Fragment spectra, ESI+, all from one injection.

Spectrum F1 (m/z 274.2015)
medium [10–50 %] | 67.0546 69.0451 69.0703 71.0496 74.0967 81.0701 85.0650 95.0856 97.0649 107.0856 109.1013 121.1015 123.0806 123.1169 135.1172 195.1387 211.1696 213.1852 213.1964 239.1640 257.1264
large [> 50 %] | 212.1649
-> The ion is C14H28NO4+. RT = 196 s.
Peak assignments: 67.0546: C5H7+; 69.0703: C5H9+; 71.0496: C4H7O+; 81.0701: C6H9+; 85.0650: C5H9O+; 95.0856: C7H11+; 97.0649: C6H9O+; 107.0856: C8H11+; 109.1013: C8H13+; 123.0806: C8H11O+; 135.1172: C10H15+; 195.1387: C12H19O2+ (loss of C2H9NO2); 211.1696: C13H23O2+ (loss of CH5NO2); 212.1649: C12H22NO2+ (loss of C2H6O2); 213.1852: C13H25O2+ (loss of CH3NO2); 239.1640: C14H23O3+ (loss of H2O + NH3)

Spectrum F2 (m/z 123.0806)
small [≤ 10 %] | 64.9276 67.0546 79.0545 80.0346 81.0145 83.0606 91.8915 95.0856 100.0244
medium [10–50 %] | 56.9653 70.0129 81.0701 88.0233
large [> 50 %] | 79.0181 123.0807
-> Ion C8H11O+, likely [M+H]+ of C8H10O; structure open. RT = 228 s.
Peak assignments: 67.0546: C5H7+ (loss of C3H4O); 79.0181: C5H3O+ (loss of C3H8); 81.0701: C6H9+ (loss of C2H2O); 95.0856: C7H11+ (loss of CO); 123.0807: C8H11O+ (precursor)

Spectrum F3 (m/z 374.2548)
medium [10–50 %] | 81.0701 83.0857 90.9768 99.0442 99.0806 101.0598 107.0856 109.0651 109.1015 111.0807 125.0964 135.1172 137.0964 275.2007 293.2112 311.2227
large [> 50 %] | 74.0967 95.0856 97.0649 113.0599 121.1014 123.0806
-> The ion is C19H36NO6+. RT = 242 s.
Peak assignments: 81.0701: C6H9+; 83.0857: C6H11+; 95.0856: C7H11+; 97.0649: C6H9O+; 99.0442: C5H7O2+; 99.0806: C6H11O+; 101.0598: C5H9O2+; 107.0856: C8H11+; 109.0651: C7H9O+; 109.1015: C8H13+; 111.0807: C7H11O+; 113.0599: C6H9O2+; 123.0806: C8H11O+; 125.0964: C8H13O+; 135.1172: C10H15+; 137.0964: C9H13O+; 275.2007: C18H27O2+ (loss of CH9NO4); 293.2112: C18H29O3+ (loss of CH7NO3); 311.2227: C18H31O4+ (loss of CH5NO2)

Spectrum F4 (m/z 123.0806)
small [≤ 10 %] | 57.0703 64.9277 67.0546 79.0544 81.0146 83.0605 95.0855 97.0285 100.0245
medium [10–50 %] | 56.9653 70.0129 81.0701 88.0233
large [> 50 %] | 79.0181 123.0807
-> Ion C8H11O+, likely [M+H]+ of C8H10O; structure open. RT = 217 s.
Peak assignments: 67.0546: C5H7+ (loss of C3H4O); 79.0181: C5H3O+ (loss of C3H8); 81.0701: C6H9+ (loss of C2H2O); 95.0855: C7H11+ (loss of CO); 123.0807: C8H11O+ (precursor)

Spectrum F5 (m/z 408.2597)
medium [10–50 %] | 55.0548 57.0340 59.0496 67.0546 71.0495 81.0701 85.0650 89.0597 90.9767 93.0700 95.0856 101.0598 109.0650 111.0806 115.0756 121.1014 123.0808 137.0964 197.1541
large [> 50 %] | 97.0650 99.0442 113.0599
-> Ion C19H38NO8+, likely [M+NH4]+ of C19H34O8; structure open. RT = 219 s.
Peak assignments: 55.0548: C4H7+; 57.0340: C3H5O+; 59.0496: C3H7O+; 67.0546: C5H7+; 71.0495: C4H7O+; 81.0701: C6H9+; 85.0650: C5H9O+; 89.0597: C4H9O2+; 93.0700: C7H9+; 95.0856: C7H11+; 97.0650: C6H9O+; 99.0442: C5H7O2+; 101.0598: C5H9O2+; 109.0650: C7H9O+; 111.0806: C7H11O+; 113.0599: C6H9O2+; 115.0756: C6H11O2+; 123.0808: C8H11O+; 137.0964: C9H13O+; 197.1541: C12H21O2+

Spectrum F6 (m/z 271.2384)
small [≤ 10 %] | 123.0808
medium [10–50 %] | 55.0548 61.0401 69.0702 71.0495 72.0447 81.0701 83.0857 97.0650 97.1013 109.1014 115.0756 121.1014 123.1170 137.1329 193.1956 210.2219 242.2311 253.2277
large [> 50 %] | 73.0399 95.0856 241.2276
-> Level 4: C15H30N2O2 | [M+H]+. RT = 213 s.
Peak assignments: 55.0548: C4H7+; 69.0702: C5H9+; 71.0495: C4H7O+; 72.0447: C3H6NO+; 73.0399: C2H5N2O+; 81.0701: C6H9+; 83.0857: C6H11+; 95.0856: C7H11+; 97.0650: C6H9O+; 97.1013: C7H13+; 109.1014: C8H13+; 115.0756: C6H11O2+; 123.0808: C8H11O+; 137.1329: C10H17+; 193.1956: C14H25+ (loss of CH6N2O2); 210.2219: C14H28N+ (loss of CH3NO2); 241.2276: C14H29N2O+ (loss of CH2O); 253.2277: C15H29N2O+ (loss of H2O)

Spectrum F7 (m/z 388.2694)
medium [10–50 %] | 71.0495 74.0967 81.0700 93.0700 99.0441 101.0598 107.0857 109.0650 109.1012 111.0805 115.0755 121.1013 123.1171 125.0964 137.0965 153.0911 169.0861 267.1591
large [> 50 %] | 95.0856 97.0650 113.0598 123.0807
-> The ion is C20H38NO6+. RT = 231 s.
Peak assignments: 71.0495: C4H7O+; 81.0700: C6H9+; 93.0700: C7H9+; 95.0856: C7H11+; 97.0650: C6H9O+; 99.0441: C5H7O2+; 101.0598: C5H9O2+; 107.0857: C8H11+; 109.0650: C7H9O+; 109.1012: C8H13+; 111.0805: C7H11O+; 113.0598: C6H9O2+; 115.0755: C6H11O2+; 123.0807: C8H11O+; 125.0964: C8H13O+; 137.0965: C9H13O+; 153.0911: C9H13O2+; 169.0861: C9H13O3+

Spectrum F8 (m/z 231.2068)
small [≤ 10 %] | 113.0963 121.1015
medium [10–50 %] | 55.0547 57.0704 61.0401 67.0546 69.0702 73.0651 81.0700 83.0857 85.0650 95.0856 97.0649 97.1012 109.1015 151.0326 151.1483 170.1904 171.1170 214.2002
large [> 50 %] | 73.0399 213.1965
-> Ion C12H27N2O2+, likely [M+H]+ of C12H26N2O2; structure open. RT = 220 s.
Peak assignments: 55.0547: C4H7+; 57.0704: C4H9+; 67.0546: C5H7+; 69.0702: C5H9+; 73.0399: C2H5N2O+; 73.0651: C4H9O+; 81.0700: C6H9+; 83.0857: C6H11+; 85.0650: C5H9O+; 95.0856: C7H11+; 97.0649: C6H9O+; 97.1012: C7H13+; 109.1015: C8H13+; 113.0963: C7H13O+; 151.1483: C11H19+ (loss of CH8N2O2); 170.1904: C11H24N+ (loss of CH3NO2); 213.1965: C12H25N2O+ (loss of H2O)

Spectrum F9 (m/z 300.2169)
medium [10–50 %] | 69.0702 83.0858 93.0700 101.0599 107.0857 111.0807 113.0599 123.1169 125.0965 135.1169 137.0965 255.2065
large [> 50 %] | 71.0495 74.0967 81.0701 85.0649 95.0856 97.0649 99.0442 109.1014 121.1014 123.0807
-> The ion is C16H30NO4+. RT = 218 s.
Peak assignments: 69.0702: C5H9+; 71.0495: C4H7O+; 81.0701: C6H9+; 83.0858: C6H11+; 85.0649: C5H9O+; 93.0700: C7H9+; 95.0856: C7H11+; 97.0649: C6H9O+; 99.0442: C5H7O2+; 101.0599: C5H9O2+; 107.0857: C8H11+; 109.1014: C8H13+; 111.0807: C7H11O+; 113.0599: C6H9O2+; 123.0807: C8H11O+; 125.0965: C8H13O+; 135.1169: C10H15+; 137.0965: C9H13O+

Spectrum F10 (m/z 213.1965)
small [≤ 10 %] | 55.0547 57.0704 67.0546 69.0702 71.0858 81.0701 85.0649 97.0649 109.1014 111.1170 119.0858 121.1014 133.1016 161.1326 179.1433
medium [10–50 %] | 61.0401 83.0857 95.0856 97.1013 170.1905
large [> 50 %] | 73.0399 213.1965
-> Ion C12H25N2O+, likely [M+H]+ of C12H24N2O; structure open. RT = 211 s.
Chance of each structure for C12H24N2O [M+H]+: C=CCCCCCCCCCNC(N)=O (in silico), p=0.20; 5-nonyl-4,5-dihydro-1,3-oxazol-2-amine, CCCCCCCCCC1CN=C(N)O1, p=0.05; something else, p=0.75
Peak assignments: 55.0547: C4H7+; 69.0702: C5H9+; 73.0399: C2H5N2O+; 81.0701: C6H9+; 83.0857: C6H11+; 95.0856: C7H11+; 97.1013: C7H13+; 170.1905: C11H24N+ (loss of HNCO); 213.1965: C12H25N2O+ (precursor)

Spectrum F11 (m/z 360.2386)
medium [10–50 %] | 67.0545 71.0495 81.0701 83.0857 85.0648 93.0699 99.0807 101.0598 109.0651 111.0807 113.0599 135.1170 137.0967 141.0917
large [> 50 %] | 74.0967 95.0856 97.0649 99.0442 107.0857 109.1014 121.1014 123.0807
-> The ion is C18H34NO6+. RT = 231 s.
Peak assignments: 67.0545: C5H7+; 71.0495: C4H7O+; 81.0701: C6H9+; 83.0857: C6H11+; 85.0648: C5H9O+; 93.0699: C7H9+; 95.0856: C7H11+; 97.0649: C6H9O+; 99.0442: C5H7O2+; 99.0807: C6H11O+; 101.0598: C5H9O2+; 107.0857: C8H11+; 109.0651: C7H9O+; 109.1014: C8H13+; 111.0807: C7H11O+; 113.0599: C6H9O2+; 123.0807: C8H11O+; 135.1170: C10H15+; 137.0967: C9H13O+; 141.0917: C8H13O2+

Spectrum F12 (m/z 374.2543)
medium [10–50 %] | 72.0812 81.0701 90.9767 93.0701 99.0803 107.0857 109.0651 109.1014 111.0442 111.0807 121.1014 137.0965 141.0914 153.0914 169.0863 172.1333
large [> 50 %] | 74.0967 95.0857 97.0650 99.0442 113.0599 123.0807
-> The ion is C19H36NO6+. RT = 212 s.
Peak assignments: 81.0701: C6H9+; 93.0701: C7H9+; 95.0857: C7H11+; 97.0650: C6H9O+; 99.0442: C5H7O2+; 99.0803: C6H11O+; 107.0857: C8H11+; 109.0651: C7H9O+; 109.1014: C8H13+; 111.0442: C6H7O2+; 111.0807: C7H11O+; 113.0599: C6H9O2+; 123.0807: C8H11O+; 137.0965: C9H13O+; 141.0914: C8H13O2+; 153.0914: C9H13O2+; 169.0863: C9H13O3+; 172.1333: C9H18NO2+

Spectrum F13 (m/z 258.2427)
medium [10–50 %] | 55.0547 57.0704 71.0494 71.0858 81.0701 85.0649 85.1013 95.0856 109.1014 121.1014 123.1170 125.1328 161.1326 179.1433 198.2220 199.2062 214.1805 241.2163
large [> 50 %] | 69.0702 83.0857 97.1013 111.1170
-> The ion is C15H32NO2+. RT = 227 s.
Peak assignments: 55.0547: C4H7+; 57.0704: C4H9+; 69.0702: C5H9+; 71.0494: C4H7O+; 71.0858: C5H11+; 81.0701: C6H9+; 83.0857: C6H11+; 85.0649: C5H9O+; 85.1013: C6H13+; 95.0856: C7H11+; 97.1013: C7H13+; 109.1014: C8H13+; 111.1170: C8H15+; 125.1328: C9H17+; 198.2220: C13H28N+ (loss of C2H4O2); 199.2062: C13H27O+ (loss of C2H5NO); 214.1805: C12H24NO2+ (loss of C3H8); 241.2163: C15H29O2+ (loss of NH3)

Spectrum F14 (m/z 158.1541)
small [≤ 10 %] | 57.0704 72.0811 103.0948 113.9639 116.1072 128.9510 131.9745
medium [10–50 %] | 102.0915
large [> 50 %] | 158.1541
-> Ion C9H20NO+, likely [M+H]+ of C9H19NO; structure open. RT = 234 s.
Peak assignments: 57.0704: C4H9+; 102.0915: C5H12NO+ (loss of C4H8); 158.1541: C9H20NO+ (precursor)

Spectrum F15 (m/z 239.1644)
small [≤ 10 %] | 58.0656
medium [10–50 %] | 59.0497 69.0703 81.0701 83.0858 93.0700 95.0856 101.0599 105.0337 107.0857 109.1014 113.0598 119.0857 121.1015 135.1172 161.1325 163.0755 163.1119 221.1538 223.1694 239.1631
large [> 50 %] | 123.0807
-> Best ion formula, uncertain: C14H23O3+. RT = 205 s.
Peak assignments: 59.0497: C3H7O+; 69.0703: C5H9+; 81.0701: C6H9+; 83.0858: C6H11+; 93.0700: C7H9+; 95.0856: C7H11+; 101.0599: C5H9O2+; 105.0337: C7H5O+; 107.0857: C8H11+; 109.1014: C8H13+; 113.0598: C6H9O2+; 119.0857: C9H11+; 123.0807: C8H11O+; 135.1172: C10H15+; 161.1325: C12H17+ (loss of C2H6O3); 163.1119: C11H15O+ (loss of C3H8O2); 221.1538: C14H21O2+ (loss of H2O); 239.1631: C14H23O3+ (precursor)

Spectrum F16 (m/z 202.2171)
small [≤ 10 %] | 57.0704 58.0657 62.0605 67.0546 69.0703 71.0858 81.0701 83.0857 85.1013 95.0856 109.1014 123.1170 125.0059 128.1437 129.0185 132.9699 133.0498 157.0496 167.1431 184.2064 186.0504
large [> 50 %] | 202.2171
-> Ion C12H28NO+, likely [M+H]+ of C12H27NO; structure open. RT = 210 s.
Peak assignments: 57.0704: C4H9+; 58.0657: C3H8N+; 62.0605: C2H8NO+; 67.0546: C5H7+; 69.0703: C5H9+; 71.0858: C5H11+; 81.0701: C6H9+; 83.0857: C6H11+; 85.1013: C6H13+; 95.0856: C7H11+; 109.1014: C8H13+ (loss of C4H15NO); 128.1437: C8H18N+ (loss of C4H10O); 184.2064: C12H26N+ (loss of H2O); 202.2171: C12H28NO+ (precursor)

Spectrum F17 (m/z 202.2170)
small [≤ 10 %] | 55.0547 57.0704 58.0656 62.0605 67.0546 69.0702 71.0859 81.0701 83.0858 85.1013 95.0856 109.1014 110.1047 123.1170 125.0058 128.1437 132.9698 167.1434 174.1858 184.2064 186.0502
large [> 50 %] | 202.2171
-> Ion C12H28NO+, likely [M+H]+ of C12H27NO; structure open. RT = 220 s.
Peak assignments: 55.0547: C4H7+; 57.0704: C4H9+; 58.0656: C3H8N+; 62.0605: C2H8NO+; 67.0546: C5H7+; 69.0702: C5H9+; 71.0859: C5H11+; 81.0701: C6H9+; 83.0858: C6H11+; 85.1013: C6H13+; 95.0856: C7H11+; 109.1014: C8H13+ (loss of C4H15NO); 128.1437: C8H18N+ (loss of C4H10O); 174.1858: C10H24NO+ (loss of C2H4); 184.2064: C12H26N+ (loss of H2O); 202.2171: C12H28NO+ (precursor)

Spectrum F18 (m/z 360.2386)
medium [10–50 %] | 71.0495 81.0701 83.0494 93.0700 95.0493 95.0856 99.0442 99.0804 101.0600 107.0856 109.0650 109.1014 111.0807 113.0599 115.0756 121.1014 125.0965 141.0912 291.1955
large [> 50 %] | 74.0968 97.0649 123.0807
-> The ion is C18H34NO6+. RT = 202 s.
Peak assignments: 71.0495: C4H7O+; 81.0701: C6H9+; 83.0494: C5H7O+; 93.0700: C7H9+; 95.0493: C6H7O+; 95.0856: C7H11+; 97.0649: C6H9O+; 99.0442: C5H7O2+; 99.0804: C6H11O+; 101.0600: C5H9O2+; 107.0856: C8H11+; 109.0650: C7H9O+; 109.1014: C8H13+; 111.0807: C7H11O+; 113.0599: C6H9O2+; 115.0756: C6H11O2+; 123.0807: C8H11O+; 125.0965: C8H13O+; 141.0912: C8H13O2+

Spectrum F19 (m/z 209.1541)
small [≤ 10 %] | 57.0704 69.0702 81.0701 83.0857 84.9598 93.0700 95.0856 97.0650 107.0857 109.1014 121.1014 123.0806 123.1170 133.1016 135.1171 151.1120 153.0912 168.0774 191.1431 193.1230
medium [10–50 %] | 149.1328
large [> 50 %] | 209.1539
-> The ion is C13H21O2+. RT = 207 s.
Peak assignments: 57.0704: C4H9+; 69.0702: C5H9+; 81.0701: C6H9+; 83.0857: C6H11+; 93.0700: C7H9+; 95.0856: C7H11+; 97.0650: C6H9O+; 107.0857: C8H11+; 109.1014: C8H13+; 123.0806: C8H11O+ (loss of C5H10O); 133.1016: C10H13+ (loss of C3H8O2); 135.1171: C10H15+ (loss of C3H6O2); 149.1328: C11H17+ (loss of C2H4O2); 151.1120: C10H15O+ (loss of C3H6O); 153.0912: C9H13O2+ (loss of C4H8); 191.1431: C13H19O+ (loss of H2O); 193.1230: C12H17O2+ (loss of CH4); 209.1539: C13H21O2+ (precursor)

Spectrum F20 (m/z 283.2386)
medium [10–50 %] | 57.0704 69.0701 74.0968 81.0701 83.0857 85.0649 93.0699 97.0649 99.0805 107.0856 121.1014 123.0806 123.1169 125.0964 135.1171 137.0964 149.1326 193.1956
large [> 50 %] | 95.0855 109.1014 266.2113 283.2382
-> Best formula C16H30N2O2 as [M+H]+; not identified further. RT = 227 s.
Peak assignments: 57.0704: C4H9+; 69.0701: C5H9+; 74.0968: C4H12N+; 81.0701: C6H9+; 83.0857: C6H11+; 85.0649: C5H9O+; 93.0699: C7H9+; 95.0855: C7H11+; 97.0649: C6H9O+; 99.0805: C6H11O+; 107.0856: C8H11+; 109.1014: C8H13+; 123.0806: C8H11O+; 125.0964: C8H13O+; 135.1171: C10H15+; 137.0964: C9H13O+; 149.1326: C11H17+; 193.1956: C14H25+ (loss of C2H6N2O2); 266.2113: C16H28NO2+ (loss of NH3); 283.2382: C16H31N2O2+ (precursor)

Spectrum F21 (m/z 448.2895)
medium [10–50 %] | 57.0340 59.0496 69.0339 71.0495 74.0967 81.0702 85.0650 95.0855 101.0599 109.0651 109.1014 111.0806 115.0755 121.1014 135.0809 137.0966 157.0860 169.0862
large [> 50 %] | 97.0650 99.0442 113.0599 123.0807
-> The ion is C22H42NO8+. RT = 223 s.
Peak assignments: 57.0340: C3H5O+; 59.0496: C3H7O+; 69.0339: C4H5O+; 71.0495: C4H7O+; 81.0702: C6H9+; 85.0650: C5H9O+; 95.0855: C7H11+; 97.0650: C6H9O+; 99.0442: C5H7O2+; 101.0599: C5H9O2+; 109.0651: C7H9O+; 109.1014: C8H13+; 111.0806: C7H11O+; 113.0599: C6H9O2+; 115.0755: C6H11O2+; 123.0807: C8H11O+; 135.0809: C9H11O+; 137.0966: C9H13O+; 157.0860: C8H13O3+; 169.0862: C9H13O3+

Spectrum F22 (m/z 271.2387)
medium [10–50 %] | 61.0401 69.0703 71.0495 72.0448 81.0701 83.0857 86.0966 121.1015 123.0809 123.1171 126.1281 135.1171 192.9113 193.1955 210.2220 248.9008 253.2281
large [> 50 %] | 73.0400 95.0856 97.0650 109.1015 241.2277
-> C15H31N2O2+ fits the precursor and fragments; [M+H]+ of C15H30N2O2. Structure not assigned. RT = 202 s.
Peak assignments: 69.0703: C5H9+; 71.0495: C4H7O+; 72.0448: C3H6NO+; 73.0400: C2H5N2O+; 81.0701: C6H9+; 83.0857: C6H11+; 86.0966: C5H12N+; 95.0856: C7H11+; 97.0650: C6H9O+; 109.1015: C8H13+; 123.0809: C8H11O+; 126.1281: C8H16N+; 135.1171: C10H15+; 193.1955: C14H25+ (loss of CH6N2O2); 210.2220: C14H28N+ (loss of CH3NO2); 241.2277: C14H29N2O+ (loss of CH2O); 253.2281: C15H29N2O+ (loss of H2O)

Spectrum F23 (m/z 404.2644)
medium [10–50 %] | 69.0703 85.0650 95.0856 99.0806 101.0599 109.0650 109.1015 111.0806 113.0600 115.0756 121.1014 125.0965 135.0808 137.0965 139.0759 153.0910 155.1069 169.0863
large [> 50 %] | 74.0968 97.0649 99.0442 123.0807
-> The ion is C20H38NO7+. RT = 209 s.
Peak assignments: 69.0703: C5H9+; 85.0650: C5H9O+; 95.0856: C7H11+; 97.0649: C6H9O+; 99.0442: C5H7O2+; 99.0806: C6H11O+; 101.0599: C5H9O2+; 109.0650: C7H9O+; 109.1015: C8H13+; 111.0806: C7H11O+; 113.0600: C6H9O2+; 115.0756: C6H11O2+; 123.0807: C8H11O+; 125.0965: C8H13O+; 135.0808: C9H11O+; 137.0965: C9H13O+; 139.0759: C8H11O2+; 153.0910: C9H13O2+; 155.1069: C9H15O2+; 169.0863: C9H13O3+

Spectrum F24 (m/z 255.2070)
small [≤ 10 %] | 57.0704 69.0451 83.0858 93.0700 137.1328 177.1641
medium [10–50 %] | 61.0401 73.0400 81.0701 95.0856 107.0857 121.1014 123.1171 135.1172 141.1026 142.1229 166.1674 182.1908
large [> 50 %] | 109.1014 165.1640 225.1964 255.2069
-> Best ion formula, uncertain: C14H27N2O2+. RT = 211 s.
Peak assignments: 57.0704: C4H9+; 69.0451: C3H5N2+; 73.0400: C2H5N2O+; 81.0701: C6H9+; 83.0858: C6H11+; 93.0700: C7H9+; 95.0856: C7H11+; 107.0857: C8H11+; 109.1014: C8H13+; 135.1172: C10H15+; 137.1328: C10H17+; 141.1026: C7H13N2O+; 142.1229: C8H16NO+; 165.1640: C12H21+ (loss of C2H6N2O2); 177.1641: C13H21+ (loss of CH6N2O2); 182.1908: C12H24N+ (loss of C2H3NO2); 225.1964: C13H25N2O+ (loss of CH2O); 255.2069: C14H27N2O2+ (precursor)

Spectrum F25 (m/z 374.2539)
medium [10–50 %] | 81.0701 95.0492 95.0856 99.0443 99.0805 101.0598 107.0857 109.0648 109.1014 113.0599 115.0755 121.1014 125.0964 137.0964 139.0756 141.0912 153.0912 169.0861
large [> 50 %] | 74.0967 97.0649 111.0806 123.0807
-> The ion is C19H36NO6+. RT = 199 s.
Peak assignments: 81.0701: C6H9+; 95.0492: C6H7O+; 95.0856: C7H11+; 97.0649: C6H9O+; 99.0443: C5H7O2+; 99.0805: C6H11O+; 101.0598: C5H9O2+; 107.0857: C8H11+; 109.0648: C7H9O+; 109.1014: C8H13+; 111.0806: C7H11O+; 113.0599: C6H9O2+; 115.0755: C6H11O2+; 123.0807: C8H11O+; 125.0964: C8H13O+; 137.0964: C9H13O+; 139.0756: C8H11O2+; 141.0912: C8H13O2+; 153.0912: C9H13O2+; 169.0861: C9H13O3+

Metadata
Acquired on: Q Exactive
Study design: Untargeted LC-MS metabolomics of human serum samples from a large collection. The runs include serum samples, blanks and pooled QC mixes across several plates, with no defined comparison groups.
Run type: blank
Dataset: U19 T1000 Serum Untargeted Metabolomics
MassIVE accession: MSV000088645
